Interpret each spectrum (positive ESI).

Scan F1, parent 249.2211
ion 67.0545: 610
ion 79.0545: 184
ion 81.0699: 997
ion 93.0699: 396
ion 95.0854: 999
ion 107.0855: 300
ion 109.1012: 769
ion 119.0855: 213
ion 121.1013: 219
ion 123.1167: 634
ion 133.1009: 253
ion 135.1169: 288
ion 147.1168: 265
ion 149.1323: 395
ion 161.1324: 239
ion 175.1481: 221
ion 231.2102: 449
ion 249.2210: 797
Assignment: Level 3: related to the [M+H]+ ion of 2,4,6-Tri-tert-butylphenol, CC(C)(C)c1cc(C(C)(C)C)c(O)c(C(C)(C)C)c1, with -CH2 (-14.0157 Da). Likely C17H28O, observed as [M+H]+. Likely change: one CH2 fewer (demethylated form or lower homolog). Treat the relationship as a lead only. Retention time: 6.2 min.
Annotated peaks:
249.2210 = C17H29O+ precursor
231.2102 = C17H27+ loss of H2O
175.1481 = C13H19+ loss of C4H10O
161.1324 = C12H17+ loss of C5H12O
149.1323 = C11H17+ loss of C6H12O
147.1168 = C11H15+ loss of C6H14O
135.1169 = C10H15+ loss of C7H14O
133.1009 = C10H13+ loss of C7H16O
123.1167 = C9H15+ loss of C8H14O
121.1013 = C9H13+ loss of C8H16O
119.0855 = C9H11+ loss of C8H18O
109.1012 = C8H13+ loss of C9H16O
107.0855 = C8H11+ loss of C9H18O
95.0854 = C7H11+ loss of C10H18O
93.0699 = C7H9+ loss of C10H20O
81.0699 = C6H9+ loss of C11H20O
79.0545 = C6H7+ loss of C11H22O
67.0545 = C5H7+ loss of C12H22O

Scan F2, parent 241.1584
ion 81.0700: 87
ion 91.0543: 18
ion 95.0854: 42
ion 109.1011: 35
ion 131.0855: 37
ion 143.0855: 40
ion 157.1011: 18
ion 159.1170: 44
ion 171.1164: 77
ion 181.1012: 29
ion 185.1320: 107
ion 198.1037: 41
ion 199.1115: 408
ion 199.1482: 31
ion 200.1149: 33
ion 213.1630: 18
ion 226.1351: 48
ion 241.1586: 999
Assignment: The ion is C17H21O+. Retention time: 6.3 min.
Annotated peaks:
241.1586 = C17H21O+ precursor
226.1351 = C16H18O+•
213.1630 = C16H21+ loss of CO
199.1482 = C15H19+ loss of C2H2O
199.1115 = C14H15O+ loss of C3H6
198.1037 = C14H14O+•
185.1320 = C14H17+ loss of C3H4O
181.1012 = C14H13+ loss of C3H8O
171.1164 = C13H15+ loss of C4H6O
159.1170 = C12H15+ loss of C5H6O
157.1011 = C12H13+ loss of C5H8O
143.0855 = C11H11+ loss of C6H10O
131.0855 = C10H11+ loss of C7H10O
109.1011 = C8H13+ loss of C9H8O
95.0854 = C7H11+ loss of C10H10O
91.0543 = C7H7+ loss of C10H14O
81.0700 = C6H9+ loss of C11H12O

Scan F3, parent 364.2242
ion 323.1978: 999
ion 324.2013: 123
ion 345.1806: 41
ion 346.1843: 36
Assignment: Unknown. Retention time: 6.3 min.

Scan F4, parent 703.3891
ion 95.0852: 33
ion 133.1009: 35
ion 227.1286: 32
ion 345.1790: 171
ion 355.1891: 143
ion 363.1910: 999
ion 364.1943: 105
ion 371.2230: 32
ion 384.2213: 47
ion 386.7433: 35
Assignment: No annotation. Retention time: 6.3 min.

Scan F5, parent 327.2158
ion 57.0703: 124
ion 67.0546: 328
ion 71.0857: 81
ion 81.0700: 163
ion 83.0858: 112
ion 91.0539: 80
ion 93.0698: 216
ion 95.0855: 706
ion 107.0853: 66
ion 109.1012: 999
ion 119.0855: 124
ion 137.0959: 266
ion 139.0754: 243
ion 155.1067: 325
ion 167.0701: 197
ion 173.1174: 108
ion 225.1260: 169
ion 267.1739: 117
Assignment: The ion is C18H31O5+. This ion alone may not settle the call. Retention time: 6.3 min.
Annotated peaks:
173.1174 = C9H17O3+ loss of C9H14O2
167.0701 = C9H11O3+ loss of C9H20O2
155.1067 = C9H15O2+ loss of C9H16O3
139.0754 = C8H11O2+ loss of C10H20O3
137.0959 = C9H13O+ loss of C9H18O4
119.0855 = C9H11+
109.1012 = C8H13+
107.0853 = C8H11+
95.0855 = C7H11+
93.0698 = C7H9+
91.0539 = C7H7+
83.0858 = C6H11+
81.0700 = C6H9+
71.0857 = C5H11+
67.0546 = C5H7+
57.0703 = C4H9+

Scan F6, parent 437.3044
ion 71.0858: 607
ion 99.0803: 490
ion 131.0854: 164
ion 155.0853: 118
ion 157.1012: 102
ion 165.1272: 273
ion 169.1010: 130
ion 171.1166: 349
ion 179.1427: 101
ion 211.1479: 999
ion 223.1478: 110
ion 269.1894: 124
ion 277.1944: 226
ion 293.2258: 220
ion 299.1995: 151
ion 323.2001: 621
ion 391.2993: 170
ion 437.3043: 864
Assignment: Tentative composition C29H41O3+. Retention time: 6.3 min.
Annotated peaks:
437.3043 = C29H41O3+ precursor
391.2993 = C28H39O+ loss of CH2O2
323.2001 = C22H27O2+ loss of C7H14O
299.1995 = C20H27O2+ loss of C9H14O
293.2258 = C22H29+ loss of C7H12O3
277.1944 = C21H25+ loss of C8H16O3
269.1894 = C19H25O+ loss of C10H16O2
223.1478 = C17H19+
211.1479 = C16H19+
179.1427 = C12H19O+
171.1166 = C13H15+
169.1010 = C13H13+
165.1272 = C11H17O+
157.1012 = C12H13+
155.0853 = C12H11+
131.0854 = C10H11+
99.0803 = C6H11O+
71.0858 = C5H11+

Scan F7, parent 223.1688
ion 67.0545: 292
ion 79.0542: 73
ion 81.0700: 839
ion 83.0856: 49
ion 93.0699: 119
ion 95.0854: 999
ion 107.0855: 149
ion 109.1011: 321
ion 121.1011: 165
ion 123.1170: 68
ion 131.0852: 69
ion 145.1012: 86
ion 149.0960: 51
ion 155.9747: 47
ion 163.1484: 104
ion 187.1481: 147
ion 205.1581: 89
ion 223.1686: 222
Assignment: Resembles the [M+H-H2O]+ spectrum of FA 20:2;O (m/z 307.2632); the precursor differs by -C6H12. Ion formula C14H23O2+. The formula is firmer than the structure. Retention time: 6.3 min.
Annotated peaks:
223.1686 = C14H23O2+ precursor
205.1581 = C14H21O+ loss of H2O
187.1481 = C14H19+ loss of 2 H2O
163.1484 = C12H19+ loss of C2H4O2
149.0960 = C10H13O+ loss of C4H10O
145.1012 = C11H13+ loss of C3H10O2
123.1170 = C9H15+ loss of C5H8O2
121.1011 = C9H13+ loss of C5H10O2
109.1011 = C8H13+ loss of C6H10O2
107.0855 = C8H11+ loss of C6H12O2
95.0854 = C7H11+ loss of C7H12O2
93.0699 = C7H9+ loss of C7H14O2
83.0856 = C6H11+ loss of C8H12O2
81.0700 = C6H9+ loss of C8H14O2
79.0542 = C6H7+ loss of C8H16O2
67.0545 = C5H7+ loss of C9H16O2

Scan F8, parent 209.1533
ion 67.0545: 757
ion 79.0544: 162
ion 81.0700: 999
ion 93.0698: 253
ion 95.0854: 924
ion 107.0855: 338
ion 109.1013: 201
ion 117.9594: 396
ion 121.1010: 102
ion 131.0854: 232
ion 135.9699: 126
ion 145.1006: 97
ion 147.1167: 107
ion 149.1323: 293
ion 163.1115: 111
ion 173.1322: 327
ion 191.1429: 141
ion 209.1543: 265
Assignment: The ion is C13H21O2+. Retention time: 6.3 min.
Annotated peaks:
209.1543 = C13H21O2+ precursor
191.1429 = C13H19O+ loss of H2O
173.1322 = C13H17+ loss of 2 H2O
163.1115 = C11H15O+ loss of C2H6O
149.1323 = C11H17+ loss of C2H4O2
147.1167 = C11H15+ loss of C2H6O2
145.1006 = C11H13+ loss of C2H8O2
131.0854 = C10H11+ loss of C3H10O2
121.1010 = C9H13+ loss of C4H8O2
109.1013 = C8H13+ loss of C5H8O2
107.0855 = C8H11+ loss of C5H10O2
95.0854 = C7H11+ loss of C6H10O2
93.0698 = C7H9+ loss of C6H12O2
81.0700 = C6H9+ loss of C7H12O2
79.0544 = C6H7+ loss of C7H14O2
67.0545 = C5H7+ loss of C8H14O2

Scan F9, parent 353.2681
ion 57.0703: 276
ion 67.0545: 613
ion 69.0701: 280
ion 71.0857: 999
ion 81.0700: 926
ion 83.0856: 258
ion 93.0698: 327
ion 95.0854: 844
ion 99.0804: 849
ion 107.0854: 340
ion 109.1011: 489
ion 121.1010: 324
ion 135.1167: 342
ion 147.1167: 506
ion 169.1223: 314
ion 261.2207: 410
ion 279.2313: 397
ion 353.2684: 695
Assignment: The ion is C21H37O4+. Retention time: 6.4 min.
Annotated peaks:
353.2684 = C21H37O4+ precursor
279.2313 = C18H31O2+ loss of C3H6O2
261.2207 = C18H29O+ loss of C3H8O3
169.1223 = C10H17O2+ loss of C11H20O2
147.1167 = C11H15+
135.1167 = C10H15+
121.1010 = C9H13+
109.1011 = C8H13+
107.0854 = C8H11+
99.0804 = C6H11O+
95.0854 = C7H11+
93.0698 = C7H9+
83.0856 = C6H11+
81.0700 = C6H9+
71.0857 = C5H11+
69.0701 = C5H9+
67.0545 = C5H7+
57.0703 = C4H9+

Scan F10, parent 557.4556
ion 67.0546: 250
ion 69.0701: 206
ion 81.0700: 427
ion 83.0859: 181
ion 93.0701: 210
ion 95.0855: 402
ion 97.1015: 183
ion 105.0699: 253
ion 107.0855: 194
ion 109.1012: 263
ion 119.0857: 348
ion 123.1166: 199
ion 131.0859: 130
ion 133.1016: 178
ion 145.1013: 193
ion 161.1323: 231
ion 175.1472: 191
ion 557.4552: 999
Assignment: The ion is C36H61O4+. Retention time: 6.4 min.
Annotated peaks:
557.4552 = C36H61O4+ precursor
175.1472 = C13H19+
161.1323 = C12H17+
145.1013 = C11H13+
133.1016 = C10H13+
131.0859 = C10H11+
123.1166 = C9H15+
119.0857 = C9H11+
109.1012 = C8H13+
107.0855 = C8H11+
105.0699 = C8H9+
97.1015 = C7H13+
95.0855 = C7H11+
93.0701 = C7H9+
83.0859 = C6H11+
81.0700 = C6H9+
69.0701 = C5H9+
67.0546 = C5H7+

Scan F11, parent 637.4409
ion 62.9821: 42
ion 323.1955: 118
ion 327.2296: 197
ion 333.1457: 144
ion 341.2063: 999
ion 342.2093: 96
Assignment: Unassigned. Retention time: 6.4 min.

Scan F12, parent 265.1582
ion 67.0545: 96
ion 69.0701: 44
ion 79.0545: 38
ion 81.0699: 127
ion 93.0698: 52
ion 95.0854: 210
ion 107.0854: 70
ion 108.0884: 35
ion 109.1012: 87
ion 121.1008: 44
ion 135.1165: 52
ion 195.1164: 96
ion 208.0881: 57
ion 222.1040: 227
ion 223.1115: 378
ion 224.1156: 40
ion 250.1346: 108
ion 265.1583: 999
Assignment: The ion is C19H21O+. Retention time: 6.4 min.
Annotated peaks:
265.1583 = C19H21O+ precursor
250.1346 = C18H18O+•
223.1115 = C16H15O+ loss of C3H6
222.1040 = C16H14O+•
208.0881 = C15H12O+•
195.1164 = C15H15+ loss of C4H6O
135.1165 = C10H15+ loss of C9H6O
121.1008 = C9H13+ loss of C10H8O
109.1012 = C8H13+ loss of C11H8O
107.0854 = C8H11+ loss of C11H10O
95.0854 = C7H11+ loss of C12H10O
93.0698 = C7H9+ loss of C12H12O
81.0699 = C6H9+ loss of C13H12O
79.0545 = C6H7+ loss of C13H14O
69.0701 = C5H9+ loss of C14H12O
67.0545 = C5H7+ loss of C14H14O

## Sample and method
MS platform: Q Exactive
Preparation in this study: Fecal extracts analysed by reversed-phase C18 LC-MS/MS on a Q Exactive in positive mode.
Run type: medium control
Dataset: ONR Primary - Rat - fecal
MassIVE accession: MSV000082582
